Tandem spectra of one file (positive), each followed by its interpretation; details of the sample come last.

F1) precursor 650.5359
strong (>30%): 57.071 [C4H9+] 71.086 [C5H11+] 81.071 [C6H9+] 95.086 [C7H11+] 127.112 [C8H15O+] 355.285 [C21H39O4+] 461.363 [C29H49O4+] 489.395 [C31H53O4+]
medium (5-30%): 67.055 [C5H7+] 93.071 [C7H9+]
Assignment: Composition C39H72NO6+; not identified further. Likely class: Glycerolipids. Observed at 13.3 min.

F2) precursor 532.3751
strong (>30%): 86.097 [C5H12N+] 104.108 [C5H14NO+] 473.302 [C23H47NaO6P+] 532.374 [C26H56NNaO6P+ (precursor)]
medium (5-30%): 59.061 91.931 119.086 146.982 [C2H5NaO4P+] 174.150 474.304
Assignment: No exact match. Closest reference: LPC 20:0 ([M+Na]+ 574.3843), shifted by -42.0106 (-C2H2O). 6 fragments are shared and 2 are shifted. So [M+Na]+ of C26H56NO6P. The scaffold is a hypothesis. Observed at 5.6 min.

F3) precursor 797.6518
strong (>30%): 184.074
medium (5-30%): 86.097 [C5H12N+] 125.000 185.077
weak (<5%): 60.082
Assignment: Composition C46H90N2O6P+; not identified further. Likely class: Sphingolipids. Observed at 13.2 min.

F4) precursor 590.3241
strong (>30%): 86.097 [C5H12N+] 104.108 [C5H14NO+] 184.074
medium (5-30%): 59.061 60.082 [C3H10N+] 125.000 146.982 [C2H5NaO4P+] 185.078 531.250 [C27H41NaO7P+] 590.331 [C30H50NNaO7P+ (precursor)]
Assignment: Composition C30H50NNaO7P+; not identified further. Likely class: Glycerophospholipids. Observed at 3.0 min.

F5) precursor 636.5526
strong (>30%): 67.055 [C5H7+] 69.071 [C5H9+] 81.071 [C6H9+] 83.086 [C6H11+] 95.086 [C7H11+] 109.102 [C8H13+] 337.274 [C21H37O3+] 339.290 [C21H39O3+] 601.520 [C39H69O4+]
medium (5-30%): 602.524
Assignment: Ion C39H74NO5+, likely [M+NH4]+ of C39H70O5; structure open. Likely class: Glycerolipids. Observed at 13.5 min.

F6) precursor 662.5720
strong (>30%): 67.055 [C5H7+] 69.071 [C5H9+] 81.071 [C6H9+] 83.086 [C6H11+] 95.086 [C7H11+] 109.102 [C8H13+] 337.275 [C21H37O3+] 365.306 [C23H41O3+] 495.267 627.537 [C41H71O4+]
Assignment: [M+NH4]+ of DG 18:2_20:2, C41H72O5 (rule-based lipid annotation). Observed at 13.6 min.

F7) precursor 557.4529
strong (>30%): 59.061 [C2H7N2+]
medium (5-30%): 88.113 [C5H14N+] 91.934
weak (<5%): 57.071 91.927 368.441
Assignment: Composition C31H61N2O6+; not identified further. Another ion of the same compound would help confirm this. Observed at 11.4 min.

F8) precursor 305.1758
strong (>30%): 113.060 [C6H9O2+]
medium (5-30%): 69.034 [C4H5O+] 105.034 [C7H5O+] 114.064
weak (<5%): 57.071 62.914 91.930 102.128 169.856 173.162
Assignment: Composition C18H25O4+; not identified further. Observed at 5.9 min.

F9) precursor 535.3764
strong (>30%): 59.061 [C2H7N2+]
medium (5-30%): 88.113 [C5H14N+] 91.933 495.302
Assignment: Composition C30H51N2O6+; not identified further. Another ion of the same compound would help confirm this. Observed at 7.3 min.

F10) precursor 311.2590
strong (>30%): 67.055 [C5H7+] 69.071 [C5H9+] 81.071 [C6H9+] 95.086 [C7H11+] 103.076 [C5H11O2+]
medium (5-30%): 59.050 [C3H7O+] 93.071 [C7H9+] 109.102 [C8H13+] 279.232 311.261 [C19H35O3+ (precursor)]
Assignment: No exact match. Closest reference: FA 18:2 ([M+H]+ 281.2475), shifted by +30.0106 (+CH2O). (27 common, 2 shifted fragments) Ion C19H35O3+, neutral C19H34O3. The link is tentative. Observed at 2.8 min.

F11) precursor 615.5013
strong (>30%): 81.071 [C6H9+] 95.086 [C7H11+] 615.500 [C39H67O5+ (precursor)]
medium (5-30%): 67.055 [C5H7+] 69.071 [C5H9+] 93.071 [C7H9+] 107.086 [C8H11+] 109.102 [C8H13+] 121.102 [C9H13+] 337.275 [C21H37O3+]
Assignment: Composition C39H67O5+; not identified further. Likely class: Glycerolipids. Observed at 12.7 min.

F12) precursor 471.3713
strong (>30%): 57.071 [C4H9+] 127.112 [C8H15O+] 327.254 [C19H35O4+]
medium (5-30%): 67.055 [C5H7+] 91.928 109.102 [C8H13+] 328.258
weak (<5%): 59.061 71.086 91.935
Assignment: Tentative composition C27H51O6+. Observed at 8.6 min.

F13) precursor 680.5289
strong (>30%): 67.055 [C5H7+] 79.055 [C6H7+] 81.071 [C6H9+] 91.055 [C7H7+] 93.071 [C7H9+] 95.086 [C7H11+] 119.086 [C9H11+] 335.259 [C21H35O3+]
medium (5-30%): 105.070 [C8H9+] 107.086 [C8H11+]
Assignment: [M+NH4]+ of DG 18:3_22:6, C43H66O5 (rule-based lipid annotation). Observed at 12.4 min.

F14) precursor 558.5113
strong (>30%): 57.071 [C4H9+] 71.087 [C5H11+] 95.086 [C7H11+] 285.243 [C17H33O3+] 313.274 [C19H37O3+] 523.474 [C33H63O4+] 524.475
medium (5-30%): 81.071 [C6H9+] 85.102 [C6H13+] 91.932
Assignment: Composition C33H68NO5+; not identified further. Likely class: Glycerolipids. Observed at 13.4 min.

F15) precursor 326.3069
strong (>30%): 88.076 [C4H10NO+] 326.306 [C20H40NO2+ (precursor)]
medium (5-30%): 57.071 [C4H9+] 71.086 [C5H11+] 85.102 [C6H13+] 95.086 [C7H11+] 295.276
weak (<5%): 59.061 70.066 [C4H8N+] 103.076 [C5H11O2+]
Assignment: Ion C20H40NO2+, likely [M+H]+ of C20H39NO2; structure open. Observed at 5.7 min.
Ranked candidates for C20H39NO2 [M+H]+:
- 1-morpholin-4-ylhexadecan-1-one, CCCCCCCCCCCCCCCC(=O)N1CCOCC1 0.44
- something else 0.56

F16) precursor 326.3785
strong (>30%): 326.379 [C22H48N+ (precursor)]
medium (5-30%): 186.222 [C12H28N+]
weak (<5%): 57.071 [C4H9+] 58.066 [C3H8N+] 71.086 [C5H11+] 91.929 91.935 103.076 184.207 [C12H26N+] 187.225
Assignment: Didecyl-dimethylammonium, CCCCCCCCCC[N+](C)(C)CCCCCCCCCC or a close isomer (C22H48N, [M]+). Likely class: Organonitrogen compounds. Observed at 3.6 min.
Ranked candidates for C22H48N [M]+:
- Didecyl-dimethylammonium, CCCCCCCCCC[N+](C)(C)CCCCCCCCCC 0.94
- something else 0.06

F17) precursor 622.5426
strong (>30%): 67.055 [C5H7+] 69.071 [C5H9+] 81.071 [C6H9+] 83.086 [C6H11+] 95.086 [C7H11+] 325.274 [C20H37O3+] 337.275 [C21H37O3+] 587.506 [C38H67O4+]
medium (5-30%): 109.102 [C8H13+] 121.102 [C9H13+]
Assignment: DG 17:1_18:2, C38H68O5, [M+NH4]+; diacylglycerol by its class-specific fragments. Observed at 13.3 min.

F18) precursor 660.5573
strong (>30%): 67.055 [C5H7+] 69.071 [C5H9+] 79.055 [C6H7+] 81.071 [C6H9+] 93.071 [C7H9+] 95.086 [C7H11+] 109.102 [C8H13+] 121.102 [C9H13+] 337.274 [C21H37O3+] 363.290 [C23H39O3+]
Assignment: diacylglycerol; DG 18:2_20:3; C41H70O5; [M+NH4]+. Double-bond positions are not determined. Observed at 13.3 min.

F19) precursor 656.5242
strong (>30%): 67.055 [C5H7+] 81.071 [C6H9+] 95.086 [C7H11+] 337.274 [C21H37O3+]
medium (5-30%): 69.071 [C5H9+] 79.055 [C6H7+] 91.055 [C7H7+] 93.071 [C7H9+] 119.086 [C9H11+] 335.259 [C21H35O3+]
Assignment: diacylglycerol; DG 38:7; C41H66O5; [M+NH4]+. Observed at 12.6 min.

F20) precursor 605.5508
strong (>30%): 81.071 [C6H9+] 95.086 [C7H11+] 605.552 [C39H73O4+ (precursor)]
medium (5-30%): 57.071 [C4H9+] 67.055 [C5H7+] 69.071 [C5H9+] 71.086 [C5H11+] 83.086 [C6H11+] 85.102 [C6H13+] 109.102 [C8H13+]
Assignment: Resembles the [M+H-H2O]+ spectrum of DG 34:1 (m/z 577.5190); the precursor differs by +C2H4. (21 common, 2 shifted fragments) That gives C39H73O4+. Likely change: C2H4 more (chain two carbons longer, or two methyls). The scaffold is a hypothesis. Observed at 12.9 min.

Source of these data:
Organism or sample type: Homo sapiens
Instrument: Q-Exactive
Preparation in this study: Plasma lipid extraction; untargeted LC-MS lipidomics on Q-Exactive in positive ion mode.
Method: positive mode LC-MS, Q-Exactive
Clinical group: early-stage lung cancer
Material: plasma
Study: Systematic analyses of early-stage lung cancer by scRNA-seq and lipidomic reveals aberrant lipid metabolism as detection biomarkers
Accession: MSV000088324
